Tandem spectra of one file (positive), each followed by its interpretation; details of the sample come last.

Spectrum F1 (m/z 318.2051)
318.2041 = 16 "C19H28NO3+ precursor" / 167.0899 = 9 / 166.0864 = 81 "C9H12NO2+ (C10H16O lost)" / 135.1163 = 5 "C10H15+ (C9H13NO3 lost)" / 121.0839 = 7 / 120.0807 = 100 "C8H10N+ (C11H18O3 lost)" / 107.0854 = 4 "C8H11+" / 103.0543 = 7 "C8H7+" / 93.0700 = 6 "C7H9+"
Assignment: Ion formula C19H28NO3+; adduct and structure open. Class: Carboxylic acids and derivatives. Confidence 1.00. RT 10.6 min.

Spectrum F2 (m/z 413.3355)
413.3377 = 81 "C23H45N2O4+ precursor" / 396.3288 = 7 / 395.3271 = 27 "C23H43N2O3+ (H2O lost)" / 377.3159 = 8 "C23H41N2O2+ (2 H2O lost)" / 141.0660 = 3 / 135.0803 = 7 "C9H11O+" / 133.0971 = 6 "C5H13N2O2+" / 120.0883 = 4 / 119.0854 = 100 "C9H11+" / 116.0890 = 6 / 116.0706 = 27 "C5H10NO2+" / 115.0864 = 91 "C5H11N2O+" / 107.0855 = 5 "C8H11+" / 97.0754 = 4 "C5H9N2+" / 95.0852 = 5 "C7H11+" / 91.0544 = 4 "C7H7+" / 70.0648 = 36 "C4H8N+"
Assignment: Ion C23H45N2O4+, likely [M+H]+ of C23H44N2O4; structure open. Confidence 0.97. RT 10.4 min.

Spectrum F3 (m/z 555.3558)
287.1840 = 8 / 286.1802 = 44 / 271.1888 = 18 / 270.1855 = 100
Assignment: No annotation. RT 10.2 min.

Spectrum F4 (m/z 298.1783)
298.1802 = 100 "C19H24NO2+ precursor" / 282.1862 = 12 / 228.1016 = 7 "C14H14NO2+ (C5H10 lost)" / 213.0784 = 12 "C13H11NO2+•" / 198.0913 = 10 "C13H12NO+ (C6H12O lost)" / 197.0831 = 6 "C13H11NO+•" / 196.0746 = 5 / 189.0791 = 7 "C11H11NO2+•" / 186.0915 = 24 "C12H12NO+ (C7H12O lost)" / 184.0760 = 19 "C12H10NO+ (C7H14O lost)" / 173.0834 = 7 "C11H11NO+•" / 172.0755 = 5 "C11H10NO+ (C8H14O lost)"
Assignment: Ion C19H24NO2+; neutral C19H23NO2, RDBE 9; structure open. RT 10.1 min.

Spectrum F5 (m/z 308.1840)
292.2274 = 6 / 290.1750 = 3 / 236.2003 = 10 "C15H26NO+ (C2O3 lost)" / 204.1735 = 3 / 153.1282 = 4 / 138.0548 = 38 "C7H8NO2+ (C10H18O2 lost)" / 135.1171 = 4 "C10H15+ (C7H11NO4 lost)" / 121.0476 = 8 / 120.0443 = 100 "C7H6NO+ (C10H20O3 lost)" / 92.0496 = 5 "C6H6N+"
Assignment: Ion C17H26NO4+, likely [M+H]+ of C17H25NO4; structure open. Class: Benzene and substituted derivatives. Confidence 0.99. RT 10.3 min.
Structure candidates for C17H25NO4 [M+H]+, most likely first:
- O=C(CCCCCCCCCO)Nc1ccccc1C(=O)O (in silico) 0.15
- not listed 0.85

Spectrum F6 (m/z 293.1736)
293.1750 = 31 "C17H25O4+ precursor" / 278.0958 = 5 / 275.1628 = 6 / 235.0755 = 5 / 207.0811 = 17 / 195.0653 = 6 "C10H11O4+ (C7H14 lost)" / 154.0218 = 3 / 153.0180 = 25 "C7H5O4+ (C10H20 lost)" / 151.1482 = 5 "C11H19+ (C6H6O4 lost)" / 149.0595 = 3 / 126.0266 = 8 / 125.0594 = 7 "C7H9O2+ (C10H16O2 lost)" / 125.0234 = 100 "C6H5O3+ (C11H20O lost)" / 121.0650 = 4 / 97.0645 = 4 / 97.0281 = 5 "C5H5O2+ (C12H20O2 lost)" / 95.0861 = 3 / 83.0127 = 35 "C4H3O2+" / 81.0702 = 3 / 71.0122 = 9 "C3H3O2+"
Assignment: Ion formula C17H25O4+; adduct and structure open. Confidence 0.99. RT 10.8 min.

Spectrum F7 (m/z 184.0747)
184.0758 = 100 "C12H10NO+ precursor" / 182.0609 = 3 / 167.0726 = 6 "C12H9N+•" / 166.0658 = 3 "C12H8N+ (H2O lost)" / 156.0811 = 9 "C11H10N+ (CO lost)" / 155.0716 = 7 / 154.0652 = 21 "C11H8N+ (CH2O lost)" / 143.0723 = 6 "C10H9N+•" / 130.0650 = 7 "C9H8N+ (C3H2O lost)" / 129.0695 = 8 "C10H9+ (C2HNO lost)" / 128.0615 = 5 "C10H8+•" / 117.0569 = 2 "C8H7N+•" / 115.0535 = 3 "C9H7+ (C3H3NO lost)" / 103.0540 = 4 "C8H7+ (C4H3NO lost)"
Assignment: Ion formula C12H10NO+; adduct and structure open. Confidence 1.00. RT 11.0 min.

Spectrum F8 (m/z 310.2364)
310.2380 = 99 "C18H32NO3+ precursor" / 293.2308 = 8 / 292.2276 = 42 "C18H30NO2+ (H2O lost)" / 260.2019 = 7 "C17H26NO+ (CH6O2 lost)" / 237.2047 = 17 / 236.2012 = 100 "C15H26NO+ (C3H6O2 lost)" / 222.1856 = 4 / 205.1788 = 3 / 204.1747 = 24 "C14H22N+ (C4H10O3 lost)" / 194.1899 = 5 "C13H24N+ (C5H8O3 lost)" / 164.1073 = 3 / 151.0987 = 9 / 150.0916 = 6 "C9H12NO+ (C9H20O2 lost)" / 148.0755 = 8 "C9H10NO+ (C9H22O2 lost)" / 147.0671 = 4 / 146.0602 = 4 / 138.0913 = 23 "C8H12NO+ (C10H20O2 lost)" / 137.0828 = 6 / 136.0759 = 7 "C8H10NO+ (C10H22O2 lost)" / 134.0963 = 3 / 132.0815 = 5 "C9H10N+ (C9H22O3 lost)" / 124.0754 = 10 "C7H10NO+ (C11H22O2 lost)" / 123.0670 = 4 / 122.0603 = 5 "C7H8NO+ (C11H24O2 lost)" / 120.0807 = 12 "C8H10N+ (C10H22O3 lost)" / 110.0598 = 5 "C6H8NO+" / 108.0805 = 5 "C7H10N+" / 98.0597 = 3 / 94.0653 = 3 / 93.0700 = 4 "C7H9+"
Assignment: Ion formula C18H32NO3+; adduct and structure open. Confidence 0.99. RT 10.1 min.

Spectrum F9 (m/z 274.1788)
274.1803 = 100 "C17H24NO2+ precursor" / 272.1651 = 3 / 228.1384 = 2 "C15H18NO+ (C2H6O lost)" / 201.1108 = 3 / 200.1070 = 19 "C13H14NO+ (C4H10O lost)" / 187.0973 = 4 / 186.0913 = 11 "C12H12NO+ (C5H12O lost)" / 176.0706 = 9 "C10H10NO2+ (C7H14 lost)" / 174.0874 = 7 / 173.0834 = 60 "C11H11NO+•" / 172.0758 = 6 "C11H10NO+ (C6H14O lost)" / 158.0602 = 3 "C10H8NO+ (C7H16O lost)" / 144.0807 = 7 "C10H10N+ (C7H14O2 lost)" / 130.0652 = 6 "C9H8N+ (C8H16O2 lost)"
Assignment: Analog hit: a known compound | CCCCCCCCCc1c(C)c(O)c2ccccc2[n+]1[O-] | [M+H]+ | delta -28.0313 | -C2H4. (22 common, 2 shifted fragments) So [M+H]+ of C17H23NO2. RT 9.8 min.

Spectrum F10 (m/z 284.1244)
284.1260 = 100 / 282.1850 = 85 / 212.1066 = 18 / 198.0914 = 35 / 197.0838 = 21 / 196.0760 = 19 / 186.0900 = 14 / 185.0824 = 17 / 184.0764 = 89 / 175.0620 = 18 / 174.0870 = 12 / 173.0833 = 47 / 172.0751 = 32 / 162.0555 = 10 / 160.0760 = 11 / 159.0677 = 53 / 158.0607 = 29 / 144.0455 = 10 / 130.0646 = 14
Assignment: No confident match or formula. RT 10.7 min.

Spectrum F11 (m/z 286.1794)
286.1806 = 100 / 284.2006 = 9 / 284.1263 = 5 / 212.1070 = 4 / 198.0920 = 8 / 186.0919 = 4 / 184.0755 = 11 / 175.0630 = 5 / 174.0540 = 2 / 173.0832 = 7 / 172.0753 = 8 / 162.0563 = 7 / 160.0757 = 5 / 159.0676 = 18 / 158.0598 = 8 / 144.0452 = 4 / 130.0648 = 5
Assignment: Unknown. RT 10.6 min.

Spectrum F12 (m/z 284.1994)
284.2013 = 100 "C19H26NO+ precursor" / 212.1071 = 2 "C14H14NO+ (C5H12 lost)" / 200.1067 = 3 "C13H14NO+ (C6H12 lost)" / 199.0979 = 2 / 198.0915 = 6 "C13H12NO+ (C6H14 lost)" / 187.0976 = 3 / 186.0913 = 7 "C12H12NO+ (C7H14 lost)" / 184.0759 = 7 "C12H10NO+ (C7H16 lost)" / 174.0878 = 7 / 173.0836 = 44 "C11H11NO+•" / 172.0758 = 3 "C11H10NO+ (C8H16 lost)" / 145.0871 = 1 / 144.0807 = 5 "C10H10N+ (C9H16O lost)"
Assignment: Ion formula C19H26NO+; adduct and structure open. Class: Quinolines and derivatives. Confidence 1.00. RT 10.9 min.

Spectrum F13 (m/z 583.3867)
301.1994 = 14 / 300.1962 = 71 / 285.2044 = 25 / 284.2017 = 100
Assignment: Unassigned. RT 11.0 min.

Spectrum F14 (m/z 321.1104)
321.1130 = 18 "C20H17O4+ precursor" / 306.0894 = 8 / 294.1207 = 4 / 293.1169 = 20 / 291.0652 = 3 "C18H11O4+ (C2H6 lost)" / 290.0898 = 17 / 289.0861 = 88 "C19H13O3+ (CH4O lost)" / 278.0943 = 14 / 275.0671 = 13 / 274.0625 = 63 "C18H10O3+•" / 273.0550 = 11 / 263.0702 = 11 "C17H11O3+ (C3H6O lost)" / 259.0718 = 21 / 258.0675 = 100 "C18H10O2+•" / 247.0727 = 4 / 246.0672 = 16 "C17H10O2+•" / 245.0599 = 5 "C17H9O2+ (C3H8O2 lost)" / 235.0755 = 13 / 218.0731 = 9 / 215.0853 = 4 / 207.0804 = 17 "C15H11O+ (C5H6O3 lost)"
Assignment: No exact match. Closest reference: Terphenyllin, COc1cc(-c2ccc(O)cc2)c(OC)c(O)c1-c1ccc(O)cc1 ([M+H]+ 339.1227), shifted by -18.0106 (-H2O). (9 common, 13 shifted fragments) Ion formula C20H17O4+. The formula is firmer than the structure. RT 10.7 min.

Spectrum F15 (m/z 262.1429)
138.0549 = 3 / 125.0962 = 26 "C8H13O+ (C7H7NO2 lost)" / 121.0476 = 6 / 120.0444 = 100 "C7H6NO+ (C8H14O2 lost)" / 92.0497 = 10 "C6H6N+ (C9H14O3 lost)"
Assignment: Ion formula C15H20NO3+; adduct and structure open. Class: Benzene and substituted derivatives. Confidence 1.00. RT 10.8 min.

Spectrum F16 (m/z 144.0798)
144.0809 = 100 "C10H10N+ precursor" / 142.0645 = 4 / 128.0495 = 9 "C9H6N+ (CH4 lost)" / 115.0541 = 10 "C9H7+ (CH3N lost)" / 103.0537 = 6 "C8H7+ (C2H3N lost)" / 91.0545 = 6 "C7H7+ (C3H3N lost)"
Assignment: Ion formula C10H10N+; adduct and structure open. Confidence 0.99. RT 11.0 min.

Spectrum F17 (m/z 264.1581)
138.0547 = 11 "C7H8NO2+ (C8H14O lost)" / 127.1113 = 6 "C8H15O+ (C7H7NO2 lost)" / 125.0962 = 5 "C8H13O+ (C7H9NO2 lost)" / 121.0472 = 8 / 120.0442 = 100 "C7H6NO+ (C8H16O2 lost)" / 92.0491 = 10 "C6H6N+ (C9H16O3 lost)"
Assignment: Ion formula C15H22NO3+; adduct and structure open. Class: Benzene and substituted derivatives. Confidence 1.00. RT 10.9 min.

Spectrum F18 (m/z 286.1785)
286.1806 = 100 "C18H24NO2+ precursor" / 268.1701 = 1 "C18H22NO+ (H2O lost)" / 240.1382 = 1 "C16H18NO+ (C2H6O lost)" / 226.1228 = 2 "C15H16NO+ (C3H8O lost)" / 213.1114 = 1 / 212.1071 = 4 "C14H14NO+ (C4H10O lost)" / 210.0915 = 1 / 202.0865 = 1 "C12H12NO2+ (C6H12 lost)" / 199.0962 = 2 / 198.0912 = 9 "C13H12NO+ (C5H12O lost)" / 197.0835 = 1 / 196.0759 = 1 / 189.0773 = 1 / 188.0704 = 1 "C11H10NO2+ from *Cc1c(C)c(O)c2ccccc2[n+]1[O-]" / 186.0911 = 2 "C12H12NO+ (C6H12O lost)" / 186.0549 = 1 "C11H8NO2+ (C7H16 lost)" / 185.0810 = 2 / 184.0757 = 9 "C12H10NO+ (C6H14O lost)" / 183.0678 = 2 "C12H9NO+•" / 176.0698 = 2 "C10H10NO2+ from *c1c(C)c(O)c2ccccc2[n+]1[O-]" / 175.0626 = 4 "C10H9NO2+•" / 174.0897 = 1 / 174.0550 = 2 "C10H8NO2+ from *c1c(C)c(O)c2ccccc2[n+]1[O-]" / 173.0828 = 5 "C11H11NO+•" / 172.0756 = 8 "C11H10NO+ (C7H14O lost)" / 162.0548 = 3 "C9H8NO2+ (C9H16 lost)" / 160.0745 = 4 / 159.0675 = 10 "C10H9NO+•" / 158.0599 = 9 "C10H8NO+ (C8H16O lost)" / 146.0599 = 2 "C9H8NO+ (C9H16O lost)" / 144.0808 = 2 "C10H10N+ (C8H14O2 lost)" / 144.0441 = 3 "C9H6NO+ (C9H18O lost)" / 132.0808 = 1 "C9H10N+ (C9H14O2 lost)" / 132.0443 = 2 "C8H6NO+ (C10H18O lost)" / 130.0649 = 3 "C9H8N+ (C9H16O2 lost)" / 118.0648 = 1 "C8H8N+ (C10H16O2 lost)"
Assignment: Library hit: CCCCCC=CCc1c(C)c(O)c2ccccc2[n+]1[O-]; C18H23NO2; [M+H]+. RT 10.1 min.

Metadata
Sample origin: Burkholderia thailandensis
MS platform: impact II
Preparation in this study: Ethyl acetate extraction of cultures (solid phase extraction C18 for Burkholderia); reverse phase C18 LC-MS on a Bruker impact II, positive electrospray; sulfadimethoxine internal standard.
Extract: ethyl acetate (100%)
Material: bacterial culture extract
